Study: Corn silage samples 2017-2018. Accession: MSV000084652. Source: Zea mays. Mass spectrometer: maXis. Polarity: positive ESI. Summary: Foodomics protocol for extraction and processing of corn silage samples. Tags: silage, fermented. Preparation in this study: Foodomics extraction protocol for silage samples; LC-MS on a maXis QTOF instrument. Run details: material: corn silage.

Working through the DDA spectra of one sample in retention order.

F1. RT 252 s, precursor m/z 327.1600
137.0608 (100, C8H9O2+), 286.0721 (49), 131.0499 (26, C9H7O+), 163.0773 (22, C10H11O2+), 300.0881 (19), 133.0656 (16, C9H9O+), 167.0350 (15, C8H7O4+), 145.0655 (13, C10H9O+), 151.0773 (13, C9H11O2+), 135.0811 (9, C9H11O+)
Annotation: The ion is C20H23O4+.
Candidates for C20H26O6 [M+H-2H2O]+, with the chance of each: Secoisolariciresinol, COc1cc(CC(CO)C(CO)Cc2ccc(O)c(OC)c2)ccc1O (0.28); not listed (0.72)

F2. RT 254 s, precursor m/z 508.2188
223.0621 (100, C11H11O5+), 224.1065 (19, C12H16O4+•), 181.0875 (17, C10H13O3+), 192.0794 (13, C11H12O3+•), 206.0946 (12, C12H14O3+•), 195.0659 (11, C10H11O4+), 191.0728 (11, C11H11O3+), 224.0638 (11), 195.1026 (10, C11H15O3+), 194.0958 (10)
Annotation: C25H34NO10+; most likely C25H30O10 as [M+NH4]+. No structure assigned.

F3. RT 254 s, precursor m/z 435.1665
181.0510 (100, C9H9O4+), 378.0992 (61, C18H18O9+•), 167.0718 (59, C9H11O3+), 329.0674 (29), 420.1429 (23, C21H24O9+•), 299.0573 (23), 233.0824 (23, C13H13O4+), 379.0874 (20), 353.0696 (17), 300.0593 (13)
Annotation: C22H27O9+; most likely C22H26O9 as [M+H]+. No structure assigned.
Candidates for C22H26O9 [M+H]+, with the chance of each: Ciwujiatone, COc1cc(C(=O)C2COC(c3cc(OC)c(O)c(OC)c3)C2CO)cc(OC)c1O (0.36); not listed (0.64)

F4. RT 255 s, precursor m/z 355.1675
151.0766 (100, C9H11O2+), 188.0706 (24), 146.0614 (16, C9H8NO+), 162.0555 (15, C9H8NO2+), 119.0490 (10), 152.0802 (7), 91.0552 (7, C7H7+), 281.0729 (7), 296.0965 (7), 161.0590 (6)
Annotation: C20H23N2O4+; most likely C20H22N2O4 as [M+H]+. No structure assigned.
Candidates, with the chance of each: Medroxalol, CC(CCc1ccc2c(c1)OCO2)NCC(O)c1ccc(O)c(C(N)=O)c1 as [M+H-H2O]+ (0.09); COc1ccc(CNC(Cc2c[nH]c3ccccc23)C(=O)O)cc1OC as [M+H]+ (0.08); COc1cc(CCNC(Cc2c[nH]c3ccccc23)C(=O)O)ccc1O as [M+H]+ (0.05); not listed (0.78)

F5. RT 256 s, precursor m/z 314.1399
145.0292 (100, C9H5O2+), 177.0566 (100, C10H9O3+), 121.0664 (49, C8H9O+), 117.0363 (28), 164.0715 (15), 149.0594 (15), 170.0609 (15), 167.0727 (13), 103.0547 (11, C8H7+), 157.0154 (11)
Annotation: Formula C18H19NO4, ion [M+H]+. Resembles feruloyltyramine (c1c(C=CC(=O)NCCc2ccc(O)cc2)ccc(O)c1OC) but not peak for peak; possibly an isomer.

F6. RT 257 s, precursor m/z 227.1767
86.0975 (100, C5H12N+), 154.1608 (87, C10H20N+ (loss of C2H3NO2)), 114.0927 (25, C6H12NO+), 98.0974 (17, C6H12N+), 182.1555 (15, C11H20NO+ (loss of CH3NO)), 199.1826 (9, C11H23N2O+ (loss of CO)), 227.1748 (8, precursor), 72.0456 (8, C3H6NO+), 113.0367 (7), 123.0808 (7, C8H11O+)
Annotation: The ion is C12H23N2O2+.

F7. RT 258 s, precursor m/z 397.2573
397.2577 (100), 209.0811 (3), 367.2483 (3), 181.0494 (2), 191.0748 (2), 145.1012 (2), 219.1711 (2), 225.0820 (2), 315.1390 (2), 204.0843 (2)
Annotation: Not annotated.

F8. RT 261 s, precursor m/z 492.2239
207.0668 (100, C11H11O4+), 224.1058 (65, C12H16O4+•), 181.0873 (30, C10H13O3+), 206.0959 (26, C12H14O3+•), 233.1665 (21), 194.0940 (20), 192.0797 (17, C11H12O3+•), 196.1110 (16, C11H16O3+•), 167.0710 (16, C9H11O3+), 179.0723 (16, C10H11O3+)
Annotation: C25H34NO9+; most likely C25H30O9 as [M+NH4]+. No structure assigned.
Candidates for C25H30O9 [M+NH4]+, with the chance of each: COc1cc(C(OC(C)=O)C(C)Oc2c(OC)cc(C=CC=O)cc2OC)cc(OC)c1OC (in silico) (0.19); not listed (0.81)

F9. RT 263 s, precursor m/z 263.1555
120.0821 (100, C8H10N+), 188.1444 (20), 103.0556 (10, C8H7+), 105.0718 (9, C8H9+), 246.1283 (8, C18H16N+ (loss of NH3)), 113.0365 (7), 121.0850 (7), 114.0928 (6), 216.1398 (6), 234.1289 (6, C17H16N+ (loss of CH3N))
Annotation: C18H19N2+; most likely C18H18N2 as [M+H]+. No structure assigned.

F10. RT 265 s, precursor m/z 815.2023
331.0830 (100, C17H15O7+), 177.0561 (33, C10H9O3+), 332.0865 (18), 507.1156 (14, C23H23O13+), 291.0870 (5, C15H15O6+), 508.1168 (4), 178.0591 (4), 333.0900 (4), 167.0354 (3), 97.0300 (3)
Annotation: COc1cc(-c2cc(=O)c3c(O)cc(OC4OC(C(=O)O)C(O)C(O)C4OC4OC(COC(=O)C=Cc5ccc(O)cc5)C(O)C(O)C4O)cc3o2)cc(OC)c1O or a close isomer (C38H38O20, [M+H]+).

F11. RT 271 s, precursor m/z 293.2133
151.1133 (100, C10H15O+), 95.0494 (11, C6H7O+), 136.0630 (11), 152.1157 (6), 105.0711 (5, C8H9+), 81.0348 (5, C5H5O+), 119.0858 (5, C9H11+), 95.0853 (4, C7H11+), 123.0819 (4, C8H11O+), 85.0670 (4)
Annotation: The ion is C18H29O3+.
Candidates for C18H28O3 [M+H]+, with the chance of each: CCCCCc1ccc(C=CCCCCCCC(=O)O)o1 (in silico) (0.12); not listed (0.88)

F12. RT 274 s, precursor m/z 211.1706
109.1026 (100, C8H13+), 151.1132 (61, C10H15O+ (loss of C3H8O)), 123.0815 (49, C8H11O+ (loss of C5H12O)), 95.0862 (49, C7H11+), 91.0552 (47, C7H7+), 81.0705 (41, C6H9+), 135.1182 (41, C10H15+ (loss of C3H8O2)), 107.0879 (41), 105.0711 (41, C8H9+), 133.1026 (40, C10H13+ (loss of C3H10O2))
Annotation: The ion is C13H23O2+.

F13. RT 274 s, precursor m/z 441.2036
177.0559 (100, C10H9O3+ feruloyl acylium), 145.0298 (30, C9H5O2+), 178.0597 (11), 265.1562 (9, C14H21N2O3+), 117.0338 (5, C8H5O+), 248.1299 (3, C14H18NO3+), 146.0337 (2), 149.0609 (2, C9H9O2+), 266.1582 (2), 89.0395 (1)
Annotation: C24H28N2O6, seen as [M+H]+. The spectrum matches Diferuloyl putrescine, C(=CC(=O)NCCCCNC(=O)C=Cc1ccc(O)c(OC)c1)c1ccc(O)c(OC)c1 (MSI level 2).

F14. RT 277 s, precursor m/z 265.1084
145.0662 (100, C10H9O+), 190.0643 (84, C11H10O3+•), 173.0612 (67, C11H9O2+ (loss of C3H8O3)), 217.0874 (44, C13H13O3+ (loss of CH4O2)), 117.0716 (41, C9H9+), 155.0618 (32), 156.0581 (31, C11H8O+•), 115.0561 (31, C9H7+), 205.0868 (17, C12H13O3+ (loss of C2H4O2)), 202.0634 (12, C12H10O3+•)
Annotation: The ion is C14H17O5+.
Candidates, with the chance of each: COC(=O)C=CC=Cc1cc(OC)c(O)c(OC)c1 as [M+H]+ (0.06); COc1cc(C2OCC3C(O)OCC23)cc(OC)c1O as [M+H-H2O]+ (0.05); not listed (0.89)

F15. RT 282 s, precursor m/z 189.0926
128.0623 (100, C10H8+•), 129.0715 (78, C10H9+ (loss of C2H4O2)), 174.0703 (56, C11H10O2+•), 131.0505 (39, C9H7O+ (loss of C3H6O)), 155.0619 (37), 115.0554 (23, C9H7+ (loss of C3H6O2)), 127.0555 (23, C10H7+ (loss of C2H6O2)), 130.0775 (21), 145.0670 (21, C10H9O+ (loss of C2H4O)), 117.0716 (19, C9H9+ (loss of C3H4O2))
Annotation: The ion is C12H13O2+.

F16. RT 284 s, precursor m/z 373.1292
137.0607 (100, C8H9O2+), 175.0771 (69, C11H11O2+), 160.0542 (30, C10H8O2+•), 151.0397 (18, C8H7O3+), 201.0582 (18), 187.0765 (16, C12H11O2+), 159.0453 (15, C10H7O2+), 143.0498 (14, C10H7O+), 187.0407 (11, C11H7O3+), 161.0591 (10)
Annotation: C20H21O7+; most likely C20H20O7 as [M+H]+. No structure assigned.
Candidates for C20H20O7 [M+H]+, with the chance of each: COc1cc(C2OC(=O)C3C(c4ccc(O)c(OC)c4)OCC23)ccc1O (0.33); COc1cc(C2OC(c3ccc(O)c(OC)c3)C3C(=O)OCC23)ccc1O (0.16); COc1cc(C2c3cc(O)c(OC)cc3C(O)C3COC(=O)C23)ccc1O (0.05); not listed (0.46)

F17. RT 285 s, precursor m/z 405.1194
331.0830 (100, C17H15O7+ (loss of C3H6O2)), 315.0526 (28, C16H11O7+ (loss of C4H10O2)), 332.0859 (17), 405.1192 (14, precursor), 316.0573 (12), 270.0547 (7), 333.0896 (4), 287.0562 (3), 284.0690 (3), 299.0561 (3)
Annotation: C20H21O9+; most likely C20H20O9 as [M+H]+. No structure assigned.

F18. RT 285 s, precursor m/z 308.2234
290.2132 (100, C18H28NO2+ (loss of H2O)), 308.2236 (95, precursor), 291.2165 (21), 179.1320 (19, C11H17NO+•), 262.2166 (16), 136.0786 (8), 122.0612 (6, C7H8NO+), 192.1408 (5, C12H18NO+), 123.0697 (5), 133.1023 (4)
Annotation: C18H30NO3+; most likely C18H29NO3 as [M+H]+. No structure assigned.

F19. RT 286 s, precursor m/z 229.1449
147.1180 (100, C11H15+ (loss of CH6O4)), 105.0712 (51, C8H9+), 157.1022 (46, C12H13+ (loss of H8O4)), 119.0872 (45, C9H11+), 175.1132 (40, C12H15O+ (loss of 3 H2O)), 81.0712 (34, C6H9+), 91.0552 (33, C7H7+), 129.0708 (29, C10H9+), 121.1021 (22, C9H13+), 133.1030 (21, C10H13+ (loss of C2H8O4))
Annotation: C12H21O4+; most likely C12H20O4 as [M+H]+. No structure assigned.

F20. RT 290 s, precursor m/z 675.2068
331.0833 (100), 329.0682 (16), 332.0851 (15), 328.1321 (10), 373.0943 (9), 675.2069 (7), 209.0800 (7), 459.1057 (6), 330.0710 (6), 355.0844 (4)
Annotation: Not annotated.
